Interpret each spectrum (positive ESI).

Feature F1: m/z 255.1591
strong (>30%): 227.1277 [C12H19O4+ loss of C2H4] 163.1118 [C11H15O+ loss of C3H8O3] 95.0855 [C7H11+] 135.1170 [C10H15+]
medium (5-30%): 125.0961 [C8H13O+] 145.1013 [C11H13+] 141.0911 [C8H13O2+] 107.0854 [C8H11+] 123.0805 [C8H11O+] 144.1748
Interpretation: Ion C14H23O4+, likely [M+H]+ of C14H22O4; structure open. Confidence 0.94. RT 4.6 min.

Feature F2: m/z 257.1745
strong (>30%): 141.0912 [C8H13O2+] 123.0805 [C8H11O+] 97.0648 [C6H9O+] 81.0700 [C6H9+] 95.0855 [C7H11+]
medium (5-30%): 223.1693 172.2060 124.0842 99.0804 [C6H11O+] 142.0944
Interpretation: Composition C14H25O4+; not identified further. Confidence 0.99. RT 4.6 min.

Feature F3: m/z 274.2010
strong (>30%): 141.0912 [C8H13O2+] 123.0805 [C8H11O+] 97.0648 [C6H9O+]
medium (5-30%): 95.0855 [C7H11+] 81.0700 [C6H9+] 142.0945 124.0840 239.1641 [C14H23O3+ loss of H2O + NH3]
weak (<5%): 257.1746 [C14H25O4+ loss of NH3] 99.0804 [C6H11O+]
Interpretation: Composition C14H28NO4+; not identified further. Confidence 1.00. RT 4.6 min.

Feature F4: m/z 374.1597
strong (>30%): 147.0442 [C9H7O2+] 149.0598 [C9H9O2+]
medium (5-30%): 148.0475 191.0705 [C11H11O3+] 270.2702 105.0336 [C7H5O+] 150.0631 118.0500
weak (<5%): 163.0751 [C10H11O2+] 211.0967 [C11H15O4+]
Interpretation: Ion C20H24NO6+, likely [M+NH4]+ of C20H20O6; structure open. Confidence 0.97. RT 4.7 min.

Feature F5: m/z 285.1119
strong (>30%): 149.0598 [C9H9O2+] 163.0753 [C10H11O2+] 105.0335 [C7H5O+]
medium (5-30%): 91.0542 [C7H7+] 150.0632 251.1639 80.9479 164.0787
weak (<5%): 81.0700 99.0442
Interpretation: Ion C17H17O4+, likely [M+H]+ of C17H16O4; structure open. Confidence 0.95. RT 4.7 min.
Ranked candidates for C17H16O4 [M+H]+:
- 2-(2-phenylacetyl)oxyethyl benzoate, O=C(Cc1ccccc1)OCCOC(=O)c1ccccc1 0.49
- something else 0.51

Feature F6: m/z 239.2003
strong (>30%): 71.0858 [C5H11+] 99.0804 [C6H11O+] 105.0336
medium (5-30%): 163.0754 59.0496 [C3H7O+] 91.0542 [C7H7+] 123.0806 [C8H11O+] 151.1484 [C11H19+ loss of C4H8O2] 95.0855 [C7H11+] 81.0700 [C6H9+]
Interpretation: Composition C15H27O2+; not identified further. Confidence 0.99. RT 4.7 min.

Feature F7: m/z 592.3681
strong (>30%): 227.1276 [C12H19O4+] 125.0963 [C8H13O+] 97.1012 [C7H13+] 189.1124 [C9H17O4+] 171.1016 [C9H15O3+] 245.1382 [C12H21O5+] 387.2381 [C20H35O7+]
medium (5-30%): 369.2272 [C20H33O6+] 415.2322 [C21H35O8+] 55.0547 [C4H7+]
Interpretation: Ion C29H54NO11+, likely [M+NH4]+ of C29H50O11; structure open. Confidence 0.99. RT 4.7 min.

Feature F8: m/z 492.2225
strong (>30%): 163.0753 [C10H11O2+] 149.0598 [C9H9O2+] 149.0234 [C8H5O3+] 105.0335 [C7H5O+]
medium (5-30%): 59.0496 [C3H7O+] 89.0597 [C4H9O2+] 193.0866 [C11H13O3+] 164.0787 117.0911 [C6H13O2+] 105.0699 [C8H9+]
Interpretation: Ion C25H34NO9+, likely [M+NH4]+ of C25H30O9; structure open. Class: Benzene and substituted derivatives. Confidence 0.95. RT 4.7 min.

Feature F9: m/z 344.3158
strong (>30%): 60.0448 [C2H6NO+]
medium (5-30%): 308.2946 [C20H38NO+ loss of 2 H2O] 67.0545 [C5H7+] 95.0855 [C7H11+] 309.2981 149.0598 81.0700 [C6H9+]
weak (<5%): 278.2841 [C19H36N+ loss of CH6O3] 85.0285 [C4H5O2+] 121.1014
Interpretation: Ion C20H42NO3+, likely [M+H]+ of C20H41NO3; structure open. Confidence 0.94. RT 4.7 min.

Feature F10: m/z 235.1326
strong (>30%): 235.1327 [C14H19O3+ precursor]
medium (5-30%): 179.0703 [C10H11O3+ loss of C4H8] 161.0596 [C10H9O2+ loss of C4H10O] 57.0703 [C4H9+] 81.0700 [C6H9+] 172.9774 189.1272 [C13H17O+ loss of CH2O2] 151.0755 [C9H11O2+ loss of C5H8O] 217.1221 [C14H17O2+ loss of H2O] 93.0699 [C7H9+]
Interpretation: Composition C14H19O3+; not identified further. Confidence 1.00. RT 4.7 min.

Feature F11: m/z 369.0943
strong (>30%): 217.0471 [C10H10NaO4+] 149.0598 [C9H9O2+]
medium (5-30%): 218.0504 105.0336 [C7H5O+] 163.0752 [C10H11O2+]
weak (<5%): 150.0632 171.1016 369.0945 [C18H18NaO7+ precursor] 74.0967 107.0856
Interpretation: Ion C18H18NaO7+, likely [M+Na]+ of C18H18O7; structure open. This ion alone may not settle the call. Confidence 0.90. RT 4.8 min.

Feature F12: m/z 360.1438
strong (>30%): 149.0598 [C9H9O2+]
medium (5-30%): 133.0286 [C8H5O2+] 177.0548 [C10H9O3+] 105.0336 [C7H5O+] 163.0753 [C10H11O2+] 150.0631 189.1124 [C9H17O4+] 179.0704 [C10H11O3+]
weak (<5%): 121.0284 [C7H5O2+] 109.1013
Interpretation: Ion C19H22NO6+, likely [M+NH4]+ of C19H18O6; structure open. Class: Benzene and substituted derivatives. Confidence 0.99. RT 4.8 min.
Ranked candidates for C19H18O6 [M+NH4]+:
- 2-[2-(2-oxo-2-phenylacetyl)oxyethoxy]ethyl benzoate, O=C(OCCOCCOC(=O)c1ccccc1)C(=O)c1ccccc1 0.10
- O=Cc1ccc(C(=O)OCCOCCOC(=O)c2ccccc2)cc1 (in silico) 0.04
- something else 0.86

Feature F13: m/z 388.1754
strong (>30%): 149.0599 [C9H9O2+] 93.0699 [C7H9+] 161.0598 [C10H9O2+]
medium (5-30%): 111.0804 [C7H11O+] 59.0496 [C3H7O+] 105.0336 [C7H5O+] 133.0651 [C9H9O+] 81.0700 [C6H9+] 163.0753 [C10H11O2+] 153.0912 [C9H13O2+]
Interpretation: Ion C21H26NO6+, likely [M+NH4]+ of C21H22O6; structure open. Confidence 0.94. RT 4.8 min.

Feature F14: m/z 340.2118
strong (>30%): 287.1641 [C18H23O3+ loss of 2 H2O + NH3] 221.1172 [C13H17O3+] 305.1746 [C18H25O4+ loss of H2O + NH3] 85.0649 [C5H9O+] 57.0703 [C4H9+] 259.1692 [C17H23O2+ loss of CH7NO3] 323.1852 [C18H27O5+ loss of NH3]
medium (5-30%): 153.0911 [C9H13O2+] 288.1677 195.1019 [C11H15O3+]
Interpretation: Ion C18H30NO5+, likely [M+NH4]+ of C18H26O5; structure open. Confidence 0.98. RT 4.8 min.

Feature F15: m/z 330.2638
strong (>30%): 81.0700 [C6H9+] 109.1013 [C8H13+] 67.0545 [C5H7+] 95.0855 [C7H11+] 93.0699 [C7H9+] 277.2160 [C18H29O2+ loss of 2 H2O + NH3] 69.0701 [C5H9+] 155.1067 [C9H15O2+] 83.0856 [C6H11+] 173.1173 [C9H17O3+]
Interpretation: Composition C18H36NO4+; not identified further. Confidence 1.00. RT 4.8 min.

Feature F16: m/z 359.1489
strong (>30%): 179.0704 [C10H11O3+] 163.0753 [C10H11O2+] 121.0286 [C7H5O2+] 105.0336 [C7H5O+]
medium (5-30%): 180.0739 109.1013 [C8H13+] 189.1124 [C9H17O4+] 164.0788 149.0597 [C9H9O2+] 95.0855 [C7H11+]
Interpretation: Ion C20H23O6+, likely [M+H]+ of C20H22O6; structure open. Class: Benzene and substituted derivatives. Confidence 0.99. RT 4.8 min.

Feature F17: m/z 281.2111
strong (>30%): 281.2108 [C17H29O3+ precursor] 263.2003 [C17H27O2+ loss of H2O] 151.1118 [C10H15O+] 71.0858 [C5H11+]
medium (5-30%): 99.0804 [C6H11O+] 67.0545 [C5H7+] 97.1011 [C7H13+] 81.0700 [C6H9+] 137.0965 [C9H13O+] 95.0490 [C6H7O+]
Interpretation: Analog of FA 18:3;O; mass difference -14.0157, -CH2. So [M+H]+ of C17H28O3. The formula is firmer than the structure. RT 4.9 min.

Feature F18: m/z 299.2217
strong (>30%): 281.2109 [C17H29O3+ loss of H2O] 263.2002 [C17H27O2+ loss of 2 H2O]
medium (5-30%): 71.0858 [C5H11+] 151.1118 [C10H15O+] 282.2145 99.0804 [C6H11O+] 282.2787 105.0335 [C7H5O+] 163.0753 [C10H11O2+] 95.0855 [C7H11+]
Interpretation: Ion C17H31O4+, likely [M+H]+ of C17H30O4; structure open. Confidence 0.84. RT 4.9 min.

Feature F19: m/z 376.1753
strong (>30%): 179.0704 [C10H11O3+] 163.0753 [C10H11O2+] 121.0286 [C7H5O2+] 105.0336 [C7H5O+]
medium (5-30%): 180.0738 164.0788 118.0500 201.1486 [C11H21O3+]
weak (<5%): 122.0316 57.0703
Interpretation: Ion C20H26NO6+, likely [M+NH4]+ of C20H22O6; structure open. Class: Benzene and substituted derivatives. Confidence 0.99. RT 4.9 min.

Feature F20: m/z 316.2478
strong (>30%): 163.0753 [C10H11O2+] 105.0335 [C7H5O+] 281.2110 [C17H29O3+ loss of H2O + NH3]
medium (5-30%): 263.2007 [C17H27O2+ loss of 2 H2O + NH3] 282.2143 71.0858 [C5H11+] 95.0854 [C7H11+] 164.0787 81.0700 [C6H9+] 83.0856 [C6H11+]
Interpretation: Ion C17H34NO4+, likely [M+NH4]+ of C17H30O4; structure open. Confidence 0.97. RT 4.9 min.

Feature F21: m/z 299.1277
strong (>30%): 105.0336 [C7H5O+] 163.0753 [C10H11O2+]
medium (5-30%): 91.0542 [C7H7+] 282.2788 104.0707 258.2784 164.0786 58.0655 106.0370 281.2101
Interpretation: Ion C18H19O4+, likely [M+H]+ of C18H18O4; structure open. Confidence 0.95. RT 4.9 min.

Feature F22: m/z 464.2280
strong (>30%): 149.0599 [C9H9O2+]
medium (5-30%): 163.0754 [C10H11O2+] 105.0335 [C7H5O+] 115.0755 [C6H11O2+] 150.0630 74.0603
weak (<5%): 97.0648 [C6H9O+] 164.0789
Interpretation: Ion C24H34NO8+, likely [M+NH4]+ of C24H30O8; structure open. Class: Benzene and substituted derivatives. Confidence 0.94. RT 5.0 min.
Ranked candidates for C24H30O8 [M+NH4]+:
- O=C(OCCOCCOCCOCCOCCOC(=O)c1ccccc1)c1ccccc1 0.10
- something else 0.90

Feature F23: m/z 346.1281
strong (>30%): 149.0598 [C9H9O2+]
medium (5-30%): 105.0336 [C7H5O+] 150.0631 163.0753 [C10H11O2+]
weak (<5%): 60.0448 163.0389 207.0654
Interpretation: Ion C18H20NO6+, likely [M+NH4]+ of C18H16O6; structure open. Class: Benzene and substituted derivatives. Confidence 0.99. RT 5.1 min.

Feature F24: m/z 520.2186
strong (>30%): 149.0598 [C9H9O2+]
medium (5-30%): 105.0336 [C7H5O+] 193.0863 [C11H13O3+] 150.0631
weak (<5%): 99.0441 [C5H7O2+] 337.1281
Interpretation: Ion C26H34NO10+, likely [M+NH4]+ of C26H30O10; structure open. Class: Benzene and substituted derivatives. Confidence 0.97. RT 5.1 min.
Ranked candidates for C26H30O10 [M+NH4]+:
- O=C(CCC(=O)OCCOCCOC(=O)c1ccccc1)OCCOCCOC(=O)c1ccccc1 (in silico) 0.23
- something else 0.77

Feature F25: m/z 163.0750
strong (>30%): 105.0336 [C7H5O+ loss of C3H6O]
medium (5-30%): 121.0287 [C7H5O2+ loss of C3H6] 163.0753 [C10H11O2+ precursor] 106.0369 100.0243
weak (<5%): 91.8892 79.0545 102.0989 62.9037 57.0703
Interpretation: Composition C10H11O2+; not identified further. Confidence 1.00. RT 5.2 min.
Ranked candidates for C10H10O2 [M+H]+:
- Benzoylacetone, CC(=O)CC(=O)c1ccccc1 0.28
- Allyl benzoate, C=CCOC(=O)c1ccccc1 0.10
- something else 0.62

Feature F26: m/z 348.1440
strong (>30%): 149.0598 [C9H9O2+] 105.0336 [C7H5O+] 165.0547 [C9H9O3+]
medium (5-30%): 95.0855 [C7H11+] 121.0286 [C7H5O2+] 150.0630 81.0700 [C6H9+] 109.1014 [C8H13+] 151.1483 166.0580
Interpretation: Ion C18H22NO6+, likely [M+NH4]+ of C18H18O6; structure open. Class: Benzene and substituted derivatives. Confidence 0.95. RT 5.2 min.

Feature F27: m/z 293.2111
strong (>30%): 293.2108 [C18H29O3+ precursor] 151.1118 [C10H15O+] 95.0491 [C6H7O+] 90.9766
medium (5-30%): 81.0700 [C6H9+] 71.0859 [C5H11+] 95.0854 [C7H11+] 163.1117 [C11H15O+] 223.1328 [C13H19O3+ loss of C5H10] 275.2002 [C18H27O2+ loss of H2O]
Interpretation: Composition C18H29O3+; not identified further. Confidence 1.00. RT 5.2 min.

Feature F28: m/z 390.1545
strong (>30%): 149.0598 [C9H9O2+] 149.0234 [C8H5O3+] 105.0336 [C7H5O+]
medium (5-30%): 163.0753 [C10H11O2+] 71.0858 [C5H11+] 195.0655 [C10H11O4+] 150.0630 57.0703 [C4H9+] 167.0341 [C8H7O4+]
weak (<5%): 150.0268
Interpretation: Ion formula probably C20H24NO7+. Confidence 0.80. RT 5.2 min.

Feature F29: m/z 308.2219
strong (>30%): 192.1385 [C12H18NO+] 290.2107 [C18H28NO2+ loss of H2O] 71.0858 [C5H11+] 164.1071 [C10H14NO+]
medium (5-30%): 207.1383 [C13H19O2+] 99.0805 [C6H11O+] 89.0600 81.0702 [C6H9+] 95.0857 [C7H11+] 193.1426
Interpretation: Ion C18H30NO3+, likely [M+H]+ of C18H29NO3; structure open. Confidence 0.90. RT 5.2 min.

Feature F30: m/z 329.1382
strong (>30%): 163.0753 [C10H11O2+] 149.0598 [C9H9O2+] 119.0493 [C8H7O+]
medium (5-30%): 105.0336 [C7H5O+] 164.0788 150.0631
weak (<5%): 310.3104 120.0527 105.0699 295.2268
Interpretation: Composition C19H21O5+; not identified further. Class: Benzene and substituted derivatives. Confidence 1.00. RT 5.3 min.

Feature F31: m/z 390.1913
strong (>30%): 163.0753 [C10H11O2+] 149.0234 [C8H5O3+] 149.0598 [C9H9O2+] 105.0336 [C7H5O+]
medium (5-30%): 71.0858 [C5H11+] 164.0788 57.0704 [C4H9+] 167.0339 [C8H7O4+] 195.0654 [C10H11O4+] 150.0631
Interpretation: Ion C21H28NO6+, likely [M+NH4]+ of C21H24O6; structure open. Class: Benzene and substituted derivatives. Confidence 0.99. RT 5.3 min.

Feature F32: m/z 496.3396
strong (>30%): 184.0736 [C5H15NO4P+] 104.1070 [C5H14NO+]
medium (5-30%): 86.0965 [C5H12N+] 93.0699 [C7H9+] 496.3386 [C24H51NO7P+ precursor] 185.0771 89.0598 311.1264 [C12H24O7P+] 125.0000 [C2H6O4P+] 107.0856 [C8H11+]
Interpretation: Lipid: LPC 16:0 (C24H50NO7P, [M+H]+). RT 5.3 min.

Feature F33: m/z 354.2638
strong (>30%): 193.1227 [C12H17O2+] 291.1953 [C18H27O3+ loss of C2H9NO]
medium (5-30%): 194.1260 165.0911 [C10H13O2+] 292.1992 109.1013 [C8H13+] 81.0700 [C6H9+] 71.0858 [C5H11+] 107.0856 [C8H11+]
weak (<5%): 308.8996
Interpretation: Ion C20H36NO4+, likely [M+NH4]+ of C20H32O4; structure open. Class: Fatty Acyls. Confidence 0.94. RT 5.3 min.
Ranked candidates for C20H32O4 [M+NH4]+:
- CCCCCc1ccc(C(=O)CCCCCCCC(=O)OCC)o1 (in silico) 0.11
- something else 0.89

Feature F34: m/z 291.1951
strong (>30%): 193.1228 [C12H17O2+ loss of C6H10O]
medium (5-30%): 165.0911 [C10H13O2+] 291.1947 [C18H27O3+ precursor] 194.1261 99.0803 [C6H11O+] 71.0858 [C5H11+] 109.1011 [C8H13+] 125.0965 [C8H13O+] 107.0855 [C8H11+] 93.0699 [C7H9+]
Interpretation: Composition C18H27O3+; not identified further. Confidence 0.99. Co-elutes with F33, which gives this ion as a fragment: possibly formed in the source. RT 5.3 min.

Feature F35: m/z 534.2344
strong (>30%): 149.0598 [C9H9O2+]
medium (5-30%): 193.0863 [C11H13O3+] 105.0335 [C7H5O+] 150.0631
weak (<5%): 113.0597
Interpretation: Ion C27H36NO10+, likely [M+NH4]+ of C27H32O10; structure open. Class: Benzene and substituted derivatives. Confidence 0.97. RT 5.3 min.
Ranked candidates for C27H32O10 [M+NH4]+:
- O=C(CCCC(=O)OCCOCCOC(=O)c1ccccc1)OCCOCCOC(=O)c1ccccc1 (in silico) 0.20
- something else 0.80

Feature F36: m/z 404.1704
strong (>30%): 149.0598 [C9H9O2+] 105.0336 [C7H5O+]
medium (5-30%): 284.2665 177.0547 [C10H9O3+] 150.0632 221.0807 [C12H13O4+] 106.0369
weak (<5%): 283.2633 163.0755 [C10H11O2+] 285.2694
Interpretation: Ion C21H26NO7+, likely [M+NH4]+ of C21H22O7; structure open. Confidence 0.95. RT 5.3 min.
Ranked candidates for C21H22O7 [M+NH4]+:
- O=C(OCCOCCOCCOC(=O)c1ccccc1)C(=O)c1ccccc1 0.44
- CC(OC(=O)c1ccccc1)C(=O)OCCOCCOC(=O)c1ccccc1 (in silico) 0.08
- something else 0.48

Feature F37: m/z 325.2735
strong (>30%): 95.0855 [C7H11+] 307.2630 [C20H35O2+ loss of H2O] 81.0700 [C6H9+] 109.1013 [C8H13+] 69.0701 [C5H9+] 97.1013 [C7H13+] 121.1014 [C9H13+] 107.0854 [C8H11+] 133.1016 [C10H13+]
medium (5-30%): 93.0699 [C7H9+]
Interpretation: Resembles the [M+H-H2O]+ spectrum of FA 16:1 (m/z 237.2213); the precursor differs by +C4H8O2. Ion formula C20H37O3+. The scaffold is a hypothesis. RT 5.3 min.

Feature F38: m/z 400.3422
strong (>30%): 85.0285 [C4H5O2+] 163.0752 [C10H11O2+] 283.2630 [C18H35O2+] 400.3420 [C23H46NO4+ precursor]
medium (5-30%): 105.0336 [C7H5O+] 205.0859 147.0443 60.0812 [C3H10N+] 83.0492 [C5H7O+] 71.0858 [C5H11+]
Interpretation: Lipid: CAR 16:0 (C23H45NO4, [M+H]+). RT 5.3 min.

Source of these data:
Organism or sample type: Homo sapiens
Acquired on: Q Exactive
Study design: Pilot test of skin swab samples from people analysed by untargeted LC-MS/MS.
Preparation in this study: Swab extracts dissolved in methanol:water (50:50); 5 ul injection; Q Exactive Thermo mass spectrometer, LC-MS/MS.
Extract: methanol:water (50:50)
Method: Q Exactive, LC-MS/MS
Material: skin swab
Dataset: CMI Loreal pilot swab samples test
